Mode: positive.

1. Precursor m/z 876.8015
125.8532/92
133.0859/306
135.1167/107 = C10H15+
137.1448/98
162.8069/111
165.0910/375 = C10H13O2+
241.9106/114
338.3106/107
430.3772/139
577.5190/999 = C37H69O4+
603.5345/511 = C39H71O4+
844.4816/137
845.0668/129
859.6279/136
Call: Best ion formula, uncertain: C55H106NO6+. Elutes at 819 s. Collision energy 35.

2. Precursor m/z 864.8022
95.0855/177 = C7H11+
109.1010/138 = C8H13+
133.0858/255
177.1120/155
324.7335/101
551.5045/230 = C35H67O4+
563.5037/438 = C36H67O4+
565.5186/475 = C36H69O4+
577.5193/337 = C37H69O4+
579.5362/202 = C37H71O4+
591.5352/999 = C38H71O4+
593.5532/192
605.5538/224
847.8741/115
Call: triacylglycerol; TG 51:1; C54H102O6; [M+NH4]+. Sum composition; the individual chains are not resolved. Elutes at 797 s. Collision energy 35.

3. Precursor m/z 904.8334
95.0853/72 = C7H11+
97.1010/32
109.1010/49 = C8H13+
121.1010/39
135.1166/40
265.2525/38
603.5350/687 = C39H71O4+
605.5505/999 = C39H73O4+
607.5661/102 = C39H75O4+
631.5658/45 = C41H75O4+
Call: [M+NH4]+ of TG 54:2, C57H106O6 (rule-based lipid annotation). Sum composition; the individual chains are not resolved. Elutes at 809 s. Collision energy 35.

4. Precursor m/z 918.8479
95.0854/98 = C7H11+
121.1011/72 = C9H13+
135.1167/57 = C10H15+
577.5220/50
591.5379/79
603.5346/290 = C39H71O4+
605.5510/362 = C39H73O4+
617.5505/414 = C40H73O4+
619.5664/999 = C40H75O4+
631.5638/61 = C41H75O4+
633.5800/73 = C41H77O4+
645.5831/97 = C42H77O4+
647.5984/49 = C42H79O4+
900.9023/63
Call: triacylglycerol; TG 55:2; C58H108O6; [M+NH4]+. Elutes at 820 s. Collision energy 35.

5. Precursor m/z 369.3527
81.0697/355 = C6H9+
95.0854/355 = C7H11+
105.0697/171 = C8H9+
107.0854/178 = C8H11+
109.1010/344 = C8H13+
119.0854/187 = C9H11+
133.1011/201
135.1167/354 = C10H15+
147.1167/545 = C11H15+
149.1324/181 = C11H17+
161.1324/535 = C12H17+
175.1480/192 = C13H19+ (C14H26 lost)
243.2107/160 = C18H27+ (C9H18 lost)
369.3525/999 = C27H45+ (precursor)
Call: The ion is C27H45+. Likely class: Steroids and steroid derivatives. May be an in-source fragment. (p = 1.00). Elutes at 810 s. Collision energy 35.

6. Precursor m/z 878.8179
95.0854/109 = C7H11+
97.1011/46 = C7H13+
109.1011/60 = C8H13+
123.1167/34
265.2528/41 = C18H33O+
551.5040/35
577.5197/978 = C37H69O4+
579.5352/795 = C37H71O4+
605.5511/999 = C39H73O4+
Call: Level 3: TG 52:1 | C55H104O6 | [M+NH4]+. Elutes at 800 s. Collision energy 35.

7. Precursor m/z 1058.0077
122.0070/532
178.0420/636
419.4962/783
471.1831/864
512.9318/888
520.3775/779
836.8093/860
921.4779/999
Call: No annotation. Elutes at 810 s. Collision energy 35.

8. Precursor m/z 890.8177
95.0854/107 = C7H11+
97.1010/45 = C7H13+
109.1009/67 = C8H13+
121.1010/51 = C9H13+
265.2524/60 = C18H33O+
575.5048/37
577.5195/307 = C37H69O4+
589.5195/177 = C38H69O4+
591.5351/999 = C38H71O4+
593.5503/69 = C38H73O4+
603.5353/406 = C39H71O4+
605.5508/116 = C39H73O4+
617.5505/341 = C40H73O4+
634.6484/71 = C42H84NO2+
Call: Lipid: TG 53:2 (C56H104O6, [M+NH4]+). Elutes at 796 s. Collision energy 35.

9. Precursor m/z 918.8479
95.0854/76 = C7H11+
109.1010/52 = C8H13+
265.2530/53 = C18H33O+
549.4891/65 = C35H65O4+
577.5178/43 = C37H69O4+
591.5364/146 = C38H71O4+
601.5184/56
603.5358/365 = C39H71O4+
605.5515/180 = C39H73O4+
617.5527/147
619.5671/999 = C40H75O4+
631.5670/142 = C41H75O4+
645.5819/90 = C42H77O4+
647.5985/65 = C42H79O4+
Call: [M+NH4]+ of TG 55:2, C58H108O6 (rule-based lipid annotation). Elutes at 813 s. Collision energy 35.

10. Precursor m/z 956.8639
100.8565/79
109.1009/108 = C8H13+
121.1009/111 = C9H13+
341.6770/115
342.8699/125
393.6702/124
601.5195/245 = C39H69O4+
603.5328/232 = C39H71O4+
629.5511/464 = C41H73O4+
631.5681/377 = C41H75O4+
657.5827/999 = C43H77O4+
659.5981/316 = C43H79O4+
715.0281/142
723.8497/144
Call: [M+NH4]+ of TG 58:4, C61H110O6 (rule-based lipid annotation). Elutes at 799 s. Collision energy 35.

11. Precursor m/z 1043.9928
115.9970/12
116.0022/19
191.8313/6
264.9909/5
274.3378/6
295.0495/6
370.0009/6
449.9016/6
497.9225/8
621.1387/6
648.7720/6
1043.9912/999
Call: Unassigned. Elutes at 803 s. Collision energy 35.

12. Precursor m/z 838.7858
95.0853/83 = C7H11+
109.1010/54 = C8H13+
523.4747/40
537.4883/351 = C34H65O4+
551.5034/413 = C35H67O4+
565.5192/999 = C36H69O4+
579.5353/355 = C37H71O4+
593.5492/102 = C38H73O4+
838.7755/43 = C52H104NO6+ (precursor)
Call: triacylglycerol; TG 49:0; C52H100O6; [M+NH4]+. Elutes at 795 s. Collision energy 35.

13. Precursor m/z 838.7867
95.0855/120 = C7H11+
109.1010/123 = C8H13+
173.1707/118
271.8857/167
299.0871/134
312.9388/140
398.9758/177
537.4867/196 = C34H65O4+
551.5037/485 = C35H67O4+
565.5197/999 = C36H69O4+
593.5529/201
Call: triacylglycerol; TG 49:0; C52H100O6; [M+NH4]+. Sum composition; the individual chains are not resolved. Elutes at 799 s. Collision energy 35.

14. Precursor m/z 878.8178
95.0853/145 = C7H11+
97.1009/52 = C7H13+
109.1010/84 = C8H13+
121.1010/34
123.1166/38
135.1166/41 = C10H15+
265.2527/50 = C18H33O+
577.5196/999 = C37H69O4+
579.5350/877 = C37H71O4+
605.5509/984 = C39H73O4+
607.5677/38
Call: Lipid: TG 52:1 (C55H104O6, [M+NH4]+). Elutes at 809 s. Collision energy 35.

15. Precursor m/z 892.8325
95.0853/113 = C7H11+
97.1010/54 = C7H13+
109.1009/71 = C8H13+
135.1166/37
265.2522/46 = C18H33O+
577.5184/133 = C37H69O4+
579.5342/92 = C37H71O4+
591.5349/999 = C38H71O4+
593.5501/707 = C38H73O4+
605.5503/690 = C39H73O4+
607.5660/93 = C39H75O4+
619.5659/202 = C40H75O4+
621.5811/38
Call: triacylglycerol; TG 53:1; C56H106O6; [M+NH4]+. Elutes at 820 s. Collision energy 35.

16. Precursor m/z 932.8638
95.0855/111 = C7H11+
176.0417/148
181.8800/124
198.2294/115
214.8614/125
294.7280/134
326.6764/144
565.5631/135
603.5345/838 = C39H71O4+
604.5385/261
605.5423/365
630.5571/156 = C41H74O4+•
632.5710/360
633.5780/999
Call: Lipid: TG 56:2 (C59H110O6, [M+NH4]+). Elutes at 806 s. Collision energy 35.

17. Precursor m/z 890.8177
95.0853/73 = C7H11+
97.1010/34
109.1010/39
121.1010/35
135.1165/34
265.2526/41 = C18H33O+
577.5193/165 = C37H69O4+
589.5193/206 = C38H69O4+
591.5350/999 = C38H71O4+
593.5505/72 = C38H73O4+
603.5350/454 = C39H71O4+
605.5505/152 = C39H73O4+
617.5505/173 = C40H73O4+
Call: Level 3: TG 53:2 | C56H104O6 | [M+NH4]+. Sum composition; the individual chains are not resolved. Elutes at 793 s. Collision energy 35.

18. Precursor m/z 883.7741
95.0854/10 = C7H11+
109.1009/9 = C8H13+
202.7891/6
236.0977/6
485.5224/7
577.5193/12 = C37H69O4+
579.5349/13 = C37H71O4+
599.5005/26 = C37H68NaO4+
601.5179/20
605.5513/22 = C39H73O4+
627.5323/26 = C39H72NaO4+
674.1058/8
694.3254/7
883.7726/999 = C55H104NaO6+ (precursor)
Call: Ion C55H104NaO6+, likely [M+Na]+ of C55H104O6; structure open. Likely class: Glycerolipids. (p = 0.96). Elutes at 807 s. Collision energy 35.

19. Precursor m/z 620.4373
87.0442/163 = C4H7O2+
89.0597/472 = C4H9O2+
121.0649/167 = C8H9O+
133.0858/552
177.1121/242 = C8H17O4+
227.2002/301 = C14H27O2+
233.1900/240 = C16H25O+
277.2163/375 = C18H29O2+
321.2434/170 = C20H33O3+
400.8727/163
402.0689/166
491.2882/173
603.4118/394 = C32H59O10+ (NH3 lost)
620.4398/999 = C32H62NO10+ (precursor)
Call: Ion C32H62NO10+, likely [M+NH4]+ of C32H58O10; structure open. (p = 0.93). Elutes at 805 s. Collision energy 35.
Chance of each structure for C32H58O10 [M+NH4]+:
- Igepal CA, CC(C)(C)CC(C)(C)c1ccc(OCCOCCOCCOCCOCCOCCOCCOCCOCCO)cc1: 0.29
- CCCCCCCCc1ccc(OCCOCCOCCOCCOCCOCCOCCOCCOCCO)cc1: 0.17
- CCCCCCCCc1ccccc1OCCOCCOCCOCCOCCOCCOCCOCCOCCO: 0.03
- none of these: 0.51

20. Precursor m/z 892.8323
95.0853/134 = C7H11+
97.1010/64 = C7H13+
109.1010/88 = C8H13+
121.1010/31
123.1166/49 = C9H15+
265.2523/51 = C18H33O+
577.5192/308 = C37H69O4+
591.5351/902 = C38H71O4+
593.5507/999 = C38H73O4+
605.5505/812 = C39H73O4+
619.5657/230 = C40H75O4+
621.5812/43 = C40H77O4+
Call: Lipid: TG 53:1 (C56H106O6, [M+NH4]+). Elutes at 810 s. Collision energy 35.

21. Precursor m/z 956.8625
206.9117/189
206.9266/185
238.0051/203
308.2162/211
387.3001/183
407.3316/190 = C29H43O+
599.5027/210 = C39H67O4+
629.5498/472 = C41H73O4+
637.3780/224
657.5820/999 = C43H77O4+
659.5983/885 = C43H79O4+
783.3975/185
843.0919/215
927.8873/195
Call: Ion C61H114NO6+, likely [M+NH4]+ of C61H110O6; structure open. Likely class: Glycerolipids. (p = 1.00). Elutes at 806 s. Collision energy 35.

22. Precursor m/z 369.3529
81.0697/320 = C6H9+
93.0697/175 = C7H9+
95.0853/351 = C7H11+
107.0854/172 = C8H11+
109.1010/356 = C8H13+
119.0854/196 = C9H11+
121.1010/163 = C9H13+
133.1010/174
135.1166/305 = C10H15+
147.1167/592 = C11H15+
149.1322/175 = C11H17+
161.1324/435 = C12H17+
175.1480/255 = C13H19+ (C14H26 lost)
369.3525/999 = C27H45+ (precursor)
Call: The ion is C27H45+. Likely class: Steroids and steroid derivatives. May be an in-source fragment. (p = 1.00). Elutes at 813 s. Collision energy 35.

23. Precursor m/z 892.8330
95.0853/166 = C7H11+
97.1010/80 = C7H13+
109.1010/101 = C8H13+
111.1166/35
121.1009/35
123.1166/65 = C9H15+
265.2523/49 = C18H33O+
577.5193/176 = C37H69O4+
579.5351/40 = C37H71O4+
591.5350/999 = C38H71O4+
593.5503/901 = C38H73O4+
605.5506/910 = C39H73O4+
619.5663/204 = C40H75O4+
Call: Lipid: TG 53:1 (C56H106O6, [M+NH4]+). Sum composition; the individual chains are not resolved. Elutes at 813 s. Collision energy 35.

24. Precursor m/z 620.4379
89.0597/733 = C4H9O2+
99.9796/266 = C3O4+•
117.1328/223
133.0859/611
227.2009/303 = C14H27O2+
233.1899/484 = C16H25O+
250.1720/303 = C19H22+•
277.2162/482 = C18H29O2+
304.8553/241
341.2354/275 = C22H31NO2+•
403.3802/248 = C27H49NO+•
458.0577/229
603.4103/989 = C32H59O10+ (NH3 lost)
620.4374/999 = C32H62NO10+ (precursor)
Call: The ion is C32H62NO10+. (p = 0.97). Elutes at 797 s. Collision energy 35.

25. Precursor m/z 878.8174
95.0854/246 = C7H11+
97.1011/148 = C7H13+
109.1011/127 = C8H13+
133.0859/297
177.1122/160
564.5082/94
577.5197/437 = C37H69O4+
578.5231/947
579.5351/487 = C37H71O4+
580.5386/999
591.5345/174 = C38H71O4+
592.5389/446
605.5504/431 = C39H73O4+
606.5543/863
Call: triacylglycerol; TG 52:1; C55H104O6; [M+NH4]+. Only the total of carbons and double bonds is known. Elutes at 796 s. Collision energy 35.

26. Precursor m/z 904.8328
95.0854/53 = C7H11+
109.1010/38
121.1010/32
265.2525/48 = C18H33O+
577.5184/33
603.5352/585 = C39H71O4+
605.5507/999 = C39H73O4+
607.5658/32
Call: Lipid: TG 54:2 (C57H106O6, [M+NH4]+). Elutes at 806 s. Collision energy 35.

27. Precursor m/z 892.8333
95.0854/190 = C7H11+
97.1010/82 = C7H13+
133.0859/105
359.1520/89
401.2802/92
510.4697/106
577.5199/585 = C37H69O4+
579.1229/107
591.5356/542 = C38H71O4+
593.5507/999 = C38H73O4+
601.8489/96
605.5501/487 = C39H73O4+
619.5652/477 = C40H75O4+
621.5799/160 = C40H77O4+
Call: triacylglycerol; TG 53:1; C56H106O6; [M+NH4]+. Elutes at 807 s. Collision energy 35.

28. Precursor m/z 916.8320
95.0853/65 = C7H11+
97.1012/31
109.1009/53 = C8H13+
121.1009/38
135.1169/47 = C10H15+
265.2527/45 = C18H33O+
601.5193/69 = C39H69O4+
603.5352/519 = C39H71O4+
617.5505/999 = C40H73O4+
619.5661/50 = C40H75O4+
Call: Level 3: TG 55:3 | C58H106O6 | [M+NH4]+. Sum composition; the individual chains are not resolved. Elutes at 795 s. Collision energy 35.

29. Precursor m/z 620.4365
89.0596/852 = C4H9O2+
133.0859/830
156.8331/243
161.0138/238
195.0866/223 = C7H15O6+
227.2015/277
233.1896/398 = C16H25O+
277.2167/356 = C18H29O2+
313.8467/245
318.3185/237
407.8144/248
427.0778/235
603.4106/809 = C32H59O10+ (NH3 lost)
620.4401/999 = C32H62NO10+ (precursor)
Call: Ion C32H62NO10+, likely [M+NH4]+ of C32H58O10; structure open. (p = 0.93). Elutes at 815 s. Collision energy 35.
Chance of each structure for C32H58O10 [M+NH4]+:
- Igepal CA, CC(C)(C)CC(C)(C)c1ccc(OCCOCCOCCOCCOCCOCCOCCOCCOCCO)cc1: 0.29
- CCCCCCCCc1ccc(OCCOCCOCCOCCOCCOCCOCCOCCOCCO)cc1: 0.17
- CCCCCCCCc1ccccc1OCCOCCOCCOCCOCCOCCOCCOCCOCCO: 0.03
- none of these: 0.51

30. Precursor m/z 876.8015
96.9334/97
105.9363/102
113.0325/99
135.1331/115
140.9804/153
148.1644/143
195.9740/164
216.2498/183
318.8684/164
507.6111/159
577.5198/999 = C37H69O4+
603.5346/480 = C39H71O4+
770.2352/208
Call: Best ion formula, uncertain: C55H106NO6+. Elutes at 797 s. Collision energy 35.

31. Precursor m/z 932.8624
95.0853/80 = C7H11+
109.1009/122 = C8H13+
135.1167/84 = C10H15+
285.7891/89
435.8194/84
488.7367/77
536.9236/74
573.5617/90 = C39H73O2+
603.5340/634 = C39H71O4+
631.5653/117 = C41H75O4+
633.5813/999 = C41H77O4+
634.5848/96
635.5880/131
653.3323/82
Call: Level 3: TG 56:2 | C59H110O6 | [M+NH4]+. Elutes at 809 s. Collision energy 35.

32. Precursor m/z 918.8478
95.0853/54 = C7H11+
109.1010/43 = C8H13+
265.2527/53 = C18H33O+
591.5352/154 = C38H71O4+
603.5348/509 = C39H71O4+
605.5504/45 = C39H73O4+
619.5662/999 = C40H75O4+
631.5668/145 = C41H75O4+
Call: Lipid: TG 55:2 (C58H108O6, [M+NH4]+). Elutes at 809 s. Collision energy 35.

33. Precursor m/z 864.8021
95.0853/163 = C7H11+
97.1009/55 = C7H13+
109.1009/70 = C8H13+
121.1009/60 = C9H13+
133.0858/45
549.4880/55 = C35H65O4+
551.5046/77 = C35H67O4+
563.5034/527 = C36H67O4+
565.5189/881 = C36H69O4+
577.5191/657 = C37H69O4+
579.5349/211 = C37H71O4+
591.5350/999 = C38H71O4+
593.5493/89 = C38H73O4+
605.5500/269 = C39H73O4+
Call: triacylglycerol; TG 51:1; C54H102O6; [M+NH4]+. Elutes at 793 s. Collision energy 35.

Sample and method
Organism: Homo sapiens
Acquired on: Obitrap ID-X Tribrid
Material: tibial bone
Clinical group: deceased body donor
Time: 834 days post-mortem
Decomposition stage: Skeletonised
Method: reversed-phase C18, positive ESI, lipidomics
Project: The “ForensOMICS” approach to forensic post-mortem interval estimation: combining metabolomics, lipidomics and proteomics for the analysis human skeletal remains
